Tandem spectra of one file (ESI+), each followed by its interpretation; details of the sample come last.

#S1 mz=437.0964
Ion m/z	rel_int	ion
70.066	3
72.081	3
84.081	3
86.097	4
116.071	4
129.103	1
195.077	3
223.072	4	C10H11N2O4+
230.043	100	C10H9NNaO4+
231.046	11
Interpretation: C20H18N2NaO8+; most likely C10H9NO4 as [2M+Na]+. No structure assigned. Another ion of the same compound would help confirm this. Confidence 0.91.

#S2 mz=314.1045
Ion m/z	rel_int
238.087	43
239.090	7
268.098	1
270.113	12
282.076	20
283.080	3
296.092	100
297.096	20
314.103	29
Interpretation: No confident match or formula.

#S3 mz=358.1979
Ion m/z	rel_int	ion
70.066	72	C4H8N+
72.081	31	C4H10N+
84.045	15	C4H6NO+
84.081	14	C5H10N+
86.097	88	C5H12N+
116.071	100	C5H10NO2+
118.087	12	C5H12NO2+
132.102	39	C6H14NO2+
182.129	31	C9H16N3O+
183.113	30	C9H15N2O2+
197.129	27	C10H17N2O2+
199.108	16	C9H15N2O3+
200.140	13	C9H18N3O2+
210.124	11	C10H16N3O2+
215.139	41	C10H19N2O3+
227.103	13	C10H15N2O4+
243.134	14	C11H19N2O4+
341.219	12
Interpretation: C16H28N3O6+; most likely C16H27N3O6 as [M+H]+. No structure assigned. Class: Carboxylic acids and derivatives. Confidence 0.94.
Structure candidates for C16H27N3O6 [M+H]+, most likely first: Glu-Ile-Pro, CCC(C)C(NC(=O)C(N)CCC(=O)O)C(=O)N1CCCC1C(=O)O, p=0.23; Glu-Leu-Pro, CC(C)CC(NC(=O)C(N)CCC(=O)O)C(=O)N1CCCC1C(=O)O, p=0.11; not listed, p=0.66

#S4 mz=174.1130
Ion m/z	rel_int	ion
69.070	7	C5H9+
72.081	2
86.097	7	C5H12N+ loss of C3H4O3
90.055	3
95.086	7	C7H11+ loss of CH5NO3
97.065	5	C6H9O+ loss of C2H7NO2
106.992	4
110.060	3
110.097	3
111.081	2
125.003	3
126.092	4
128.107	5	C7H14NO+ loss of CH2O2
138.092	6	C8H12NO+ loss of 2 H2O
139.076	5	C8H11O2+ loss of H2O + NH3
156.102	100	C8H14NO2+ loss of H2O
157.106	10
174.113	6	C8H16NO3+ precursor
Interpretation: C8H16NO3+; most likely C8H15NO3 as [M+H]+. No structure assigned. Confidence 0.79.
Structure candidates for C8H15NO3 [M+H]+, most likely first: 8-amino-3-oxooctanoic acid, NCCCCCC(=O)CC(=O)O, p=0.10; not listed, p=0.90

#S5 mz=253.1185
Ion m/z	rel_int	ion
70.066	5	C4H8N+
84.081	7	C5H10N+
86.097	6	C5H12N+
120.081	4	C8H10N+
162.055	100	C9H8NO2+ loss of C3H9NO2
163.059	9
184.930	3
190.051	28	C10H8NO3+ loss of C2H9NO
206.118	3
207.088	7
208.061	44	C10H10NO4+ loss of C2H7N
208.098	6	C11H14NO3+ loss of CH3NO
209.064	3
219.138	3
235.145	37
236.092	3
236.148	3
241.082	3
Interpretation: The ion is C12H17N2O4+. Confidence 1.00.

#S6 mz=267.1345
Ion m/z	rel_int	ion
55.055	4	C4H7+
72.081	5	C4H10N+
84.081	8	C5H10N+
101.060	9	C5H9O2+
118.087	4	C5H12NO2+
120.081	4	C8H10N+
122.072	8
129.103	4	C6H13N2O+
151.076	11	C9H11O2+
168.066	8	C8H10NO3+ loss of C5H9NO
177.103	7	C10H13N2O+ loss of C3H6O3
178.058	4
205.098	5	C11H13N2O2+ loss of C2H6O2
221.129	16	C12H17N2O2+ loss of CH2O2
222.113	4	C12H16NO3+ loss of CH3NO
249.124	6	C13H17N2O3+ loss of H2O
250.108	4	C13H16NO4+ loss of NH3
267.134	100	C13H19N2O4+ precursor
Interpretation: C13H19N2O4+; most likely C13H18N2O4 as [M+H]+. No structure assigned. Confidence 0.85.

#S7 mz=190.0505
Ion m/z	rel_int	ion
87.044	7
105.963	1
116.050	1
134.061	3
144.045	2
148.040	2
162.055	100	C9H8NO2+ loss of CO
163.059	11
190.050	1	C10H8NO3+ precursor
Interpretation: The ion is C10H8NO3+. Class: Quinolines and derivatives. Confidence 1.00.

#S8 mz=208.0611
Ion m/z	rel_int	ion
162.055	100	C9H8NO2+ loss of CH2O2
163.058	11
190.050	6	C10H8NO3+ loss of H2O
208.061	2	C10H10NO4+ precursor
Interpretation: C10H10NO4+; most likely C10H9NO4 as [M+H]+. No structure assigned. Confidence 0.97.
Structure candidates for C10H9NO4 [M+H]+, most likely first: 2-(6-hydroxy-2-oxo-1,3-dihydroindol-3-yl)acetic acid, O=C(O)CC1C(=O)Nc2cc(O)ccc21, p=0.08; 2-(7-hydroxy-2-oxo-1,3-dihydroindol-3-yl)acetic acid, O=C(O)CC1C(=O)Nc2c(O)cccc21, p=0.07; 2-(5-hydroxy-2-oxo-1,3-dihydroindol-3-yl)acetic acid, O=C(O)CC1C(=O)Nc2ccc(O)cc21 (in silico), p=0.05; not listed, p=0.80

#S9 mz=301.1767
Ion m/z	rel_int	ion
70.065	5	C4H8N+
72.081	4	C4H10N+
84.081	5	C5H10N+
86.097	8	C5H12N+
89.060	12	C4H9O2+
101.060	3	C5H9O2+
112.076	3	C6H10NO+
116.071	11	C5H10NO2+
133.086	6	C6H13O3+
157.134	4	C8H17N2O+
219.969	6
237.160	6	C13H21N2O2+ loss of CH2O2 + H2O
237.980	4
255.171	30	C13H23N2O3+ loss of CH2O2
256.174	4
259.017	3
283.176	4
301.176	100	C14H25N2O5+ precursor
Interpretation: C14H25N2O5+; most likely C14H24N2O5 as [M+H]+. No structure assigned. Class: Carboxylic acids and derivatives. Confidence 0.95.

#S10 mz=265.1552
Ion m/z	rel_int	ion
55.055	5	C4H7+
72.081	100	C4H10N+ valine immonium
73.085	5
86.097	2	C5H12N+
120.081	10	C8H10N+ phenylalanine immonium
121.084	1
122.072	16
123.075	1
144.048	4
154.084	2
166.087	15	C9H12NO2+ from *NC(Cc1ccccc1)C(=O)O
167.090	2
177.055	2
265.155	6	C14H21N2O3+ precursor
Interpretation: [M+H]+, C14H20N2O3, CC(C)C(N)C(=O)NC(Cc1ccccc1)C(=O)O, Valylphenylalanine [level 2].

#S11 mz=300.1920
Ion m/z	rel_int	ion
70.066	19	C4H8N+
72.081	7	C4H10N+
84.081	10	C5H10N+
86.097	47	C5H12N+
89.060	19
116.071	100	C5H10NO2+
117.074	6
129.103	4
130.087	5	C6H12NO2+
133.086	11
157.134	38	C8H17N2O+
158.118	7	C8H16NO2+
158.137	3
184.043	16
185.129	9	C9H17N2O2+
197.129	4
217.155	2
283.176	7
Interpretation: C14H26N3O4+; most likely C14H25N3O4 as [M+H]+. No structure assigned. Class: Carboxylic acids and derivatives. Confidence 0.96.
Structure candidates for C14H25N3O4 [M+H]+, most likely first: Ala-Ile-Pro, CCC(C)C(NC(=O)C(C)N)C(=O)N1CCCC1C(=O)O, p=0.50; Ala-Leu-Pro, CC(C)CC(NC(=O)C(C)N)C(=O)N1CCCC1C(=O)O, p=0.04; Leu-Ala-Pro, CC(C)CC(N)C(=O)NC(C)C(=O)N1CCCC1C(=O)O, p=0.03; not listed, p=0.43

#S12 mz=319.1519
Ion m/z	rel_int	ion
70.066	5	C4H8N+
72.081	6	C4H10N+
84.081	3
86.097	6	C5H12N+
132.045	3
159.113	20	C7H15N2O2+
160.116	3
187.108	4	C8H15N2O3+
188.071	3
231.077	9	C12H11N2O3+ loss of C2H8N4
233.140	7	C12H17N4O+ loss of C2H2N2O2
259.119	20	C13H15N4O2+ loss of CH4N2O
277.130	100	C13H17N4O3+ loss of CH2N2
278.134	16
284.115	8	C14H14N5O2+ loss of H2O + NH3
302.125	50	C14H16N5O3+ loss of NH3
303.129	9
319.152	81	C14H19N6O3+ precursor
Interpretation: Best ion formula, uncertain: C14H19N6O3+. Confidence 0.77.

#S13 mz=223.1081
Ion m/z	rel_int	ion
55.055	6	C4H7+
59.050	3	C3H7O+
101.060	8	C5H9O2+
113.964	4
123.056	23	C6H7N2O+
137.965	3
141.959	6
150.092	3	C9H12NO+ loss of C2H3NO2
155.975	4
162.092	7	C10H12NO+ loss of CH3NO2
163.123	4
176.071	5	C10H10NO2+ loss of CH5NO
180.102	25	C10H14NO2+ loss of HNCO
194.082	4	C10H12NO3+ loss of CH3N
194.118	4
200.973	4
205.098	3	C11H13N2O2+ loss of H2O
223.108	100	C11H15N2O3+ precursor
Interpretation: The ion is C11H15N2O3+. Confidence 0.95.

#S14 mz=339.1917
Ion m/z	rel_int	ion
70.066	14	C4H8N+
84.081	15	C5H10N+
86.097	6	C5H12N+
101.060	11	C5H9O2+
110.060	23	C6H8NO+
112.076	6	C6H10NO+
130.087	14	C6H12NO2+
136.076	6	C8H10NO+
140.071	14	C7H10NO2+
164.071	69	C9H10NO2+
165.074	6
182.082	80	C9H12NO3+
183.085	7
223.108	6	C11H15N2O3+
227.101	9
239.103	23	C11H15N2O4+
239.139	12	C12H19N2O3+
339.192	100	C17H27N2O5+ precursor
Interpretation: Level 4: C17H26N2O5 | [M+H]+.

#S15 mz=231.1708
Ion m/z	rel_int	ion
55.055	5	C4H7+
72.081	100	C4H10N+
73.085	5
86.097	3
130.050	2
130.066	3
132.102	46	C6H14NO2+ loss of C5H9NO
133.106	3
144.081	9
146.061	2
146.097	2
158.097	21
159.100	3
168.081	4
171.150	3
188.071	6
214.087	6
231.171	5	C11H23N2O3+ precursor
Interpretation: C11H23N2O3+; most likely C11H22N2O3 as [M+H]+. No structure assigned. Class: Carboxylic acids and derivatives. Confidence 0.99.
Structure candidates for C11H22N2O3 [M+H]+, most likely first: Valylleucine, CC(C)CC(NC(=O)C(N)C(C)C)C(=O)O, p=0.18; ValylIsoleucine, CCC(C)C(NC(=O)C(N)C(C)C)C(=O)O, p=0.06; not listed, p=0.76

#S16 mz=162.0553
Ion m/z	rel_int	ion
69.070	1
80.945	1
84.960	1
97.065	1
115.076	1
116.050	5	C8H6N+ loss of CH2O2
116.966	1
125.060	1
134.061	9	C8H8NO+ loss of CO
135.064	1
139.983	3
143.071	1
144.045	8	C9H6NO+ loss of H2O
145.048	1
162.055	100	C9H8NO2+ precursor
Interpretation: The ion is C9H8NO2+. Possibly formed in the source. Confidence 0.97.

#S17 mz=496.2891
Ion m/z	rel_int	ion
70.066	27	C4H8N+
72.081	21	C4H10N+
84.081	16	C5H10N+
86.097	52	C5H12N+
110.072	77	C5H8N3+
116.071	13	C5H10NO2+
129.103	13	C6H13N2O+
136.076	21	C8H10NO+
207.088	14	C9H11N4O2+
209.140	23	C10H17N4O+
213.124	13	C10H17N2O3+
223.156	14	C11H19N4O+
235.083	86	C10H11N4O3+
237.135	12	C11H17N4O2+
251.152	13	C12H19N4O2+
252.110	100	C10H14N5O3+
348.166	13
365.194	28	C16H25N6O4+
Interpretation: C22H38N7O6+; most likely C22H37N7O6 as [M+H]+. No structure assigned. Class: Polypeptides. Confidence 0.98.

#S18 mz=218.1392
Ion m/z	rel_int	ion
62.060	14	C2H8NO+
83.086	7	C6H11+
84.081	12	C5H10N+
86.097	94	C5H12N+
87.100	12
111.081	6	C7H11O+
134.072	8
139.076	33	C8H11O2+ loss of C2H9NO2
144.081	9
146.118	100	C7H16NO2+ loss of C3H4O2
147.121	17
157.134	27
167.071	23
182.118	58	C10H16NO2+ loss of 2 H2O
183.122	8
200.129	77	C10H18NO3+ loss of H2O
201.132	11
202.098	65
Interpretation: The ion is C10H20NO4+. Confidence 1.00.

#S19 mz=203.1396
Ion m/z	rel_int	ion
69.070	6	C5H9+
75.056	23	C2H7N2O+
86.097	73	C5H12N+
87.100	6
107.086	9	C8H11+ loss of CH8N2O3
109.065	7	C7H9O+ loss of C2H10N2O2
121.065	5	C8H9O+ loss of CH10N2O2
121.102	7
126.092	6	C7H12NO+ loss of C2H7NO2
143.118	100	C7H15N2O+ loss of C2H4O2
144.122	6
146.118	46	C7H16NO2+ loss of C2H3NO
149.097	5
158.060	8
169.086	5
186.056	5
187.087	5
188.071	6
Interpretation: C9H19N2O3+; most likely C9H18N2O3 as [M+H]+. No structure assigned. Class: Carboxylic acids and derivatives. Confidence 0.96.
Structure candidates for C9H18N2O3 [M+H]+, most likely first: methyl (2S,3S)-2-[(2-aminoacetyl)amino]-3-methylpentanoate, CCC(C)C(NC(=O)CN)C(=O)OC, p=0.31; methyl (2S)-2-[(2-aminoacetyl)amino]-4-methylpentanoate, COC(=O)C(CC(C)C)NC(=O)CN, p=0.06; not listed, p=0.63

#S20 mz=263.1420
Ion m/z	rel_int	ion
56.050	45	C3H6N+
61.011	10	C2H5S+
74.060	5	C3H8NO+
86.097	6	C5H12N+
104.053	100	C4H10NS+
105.056	5
106.049	3
122.072	27
132.102	6	C6H14NO2+
144.048	7	C6H10NOS+
172.116	2
188.071	4
189.075	2
198.113	2
215.139	8	C10H19N2O3+ loss of CH4S
217.137	3
247.072	2
263.142	9	C11H23N2O3S+ precursor
Interpretation: C11H23N2O3S+; most likely C11H22N2O3S as [M+H]+. No structure assigned. Class: Carboxylic acids and derivatives. Confidence 0.97.
Structure candidates for C11H22N2O3S [M+H]+, most likely first: methionylisoleucine, CCC(C)C(NC(=O)C(N)CCSC)C(=O)O, p=0.30; Met-Leu, CSCCC(N)C(=O)NC(CC(C)C)C(=O)O, p=0.17; not listed, p=0.53
